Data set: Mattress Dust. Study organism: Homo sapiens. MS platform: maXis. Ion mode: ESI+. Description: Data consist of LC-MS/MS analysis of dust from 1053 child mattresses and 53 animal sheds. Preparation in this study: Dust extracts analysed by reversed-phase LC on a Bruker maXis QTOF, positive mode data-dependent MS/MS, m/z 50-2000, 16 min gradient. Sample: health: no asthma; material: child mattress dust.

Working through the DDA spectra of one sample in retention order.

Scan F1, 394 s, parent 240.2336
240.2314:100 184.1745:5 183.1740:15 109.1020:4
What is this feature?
Composition C15H30NO+; not identified further. Possibly formed in the source. (p = 0.91).
Peak assignments: m/z 240.2314 precursor; m/z 183.1740 C12H23O+ (loss of C3H7N); m/z 109.1020 C8H13+

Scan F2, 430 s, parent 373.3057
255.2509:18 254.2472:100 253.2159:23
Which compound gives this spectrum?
Ion C20H41N2O4+, likely [M+H]+ of C20H40N2O4; structure open. (p = 0.98).
Peak assignments: m/z 254.2472 C16H32NO+; m/z 253.2159 C16H29O2+
Possible structures for C20H40N2O4 [M+H]+ (probability): CCCCCCCCCCCCCC(=O)NCCN(CCO)CC(=O)O, p=0.55; other, p=0.45

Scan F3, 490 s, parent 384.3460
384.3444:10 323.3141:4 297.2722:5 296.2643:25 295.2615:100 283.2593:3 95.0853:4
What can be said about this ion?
Composition C23H46NO3+; not identified further. (p = 0.95).
Peak assignments: m/z 384.3444 precursor; m/z 295.2615 C19H35O2+ (loss of C4H11NO); m/z 95.0853 C7H11+

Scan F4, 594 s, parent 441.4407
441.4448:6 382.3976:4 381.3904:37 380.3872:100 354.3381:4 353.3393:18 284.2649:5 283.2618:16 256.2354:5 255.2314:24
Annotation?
Composition C27H57N2O2+; not identified further. (p = 0.98).
Peak assignments: m/z 441.4448 precursor; m/z 380.3872 C25H50NO+ (loss of C2H7NO); m/z 354.3381 C22H44NO2+ (loss of C5H13N); m/z 353.3393 C23H45O2+ (loss of C4H12N2); m/z 283.2618 C18H35O2+; m/z 255.2314 C16H31O2+

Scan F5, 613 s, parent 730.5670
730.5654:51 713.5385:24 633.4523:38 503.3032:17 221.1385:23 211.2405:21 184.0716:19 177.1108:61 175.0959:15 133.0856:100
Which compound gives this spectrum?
Ion C37H80NO12+, likely [M+NH4]+ of C37H76O12; structure open. Class: Organooxygen compounds. (p = 0.96).
Peak assignments: m/z 730.5654 precursor; m/z 713.5385 C37H77O12+ (loss of NH3); m/z 503.3032 C22H47O12+; m/z 221.1385 C10H21O5+; m/z 211.2405 C15H31+; m/z 177.1108 C8H17O4+; m/z 175.0959 C8H15O4+; m/z 133.0856 C6H13O3+
Possible structures for C37H76O12 [M+NH4]+ (probability): CCCCCCCCCCCCCCCOCCOCCOCCOCCOCCOCCOCCOCCOCCOCCOCCO, p=0.44; other, p=0.56
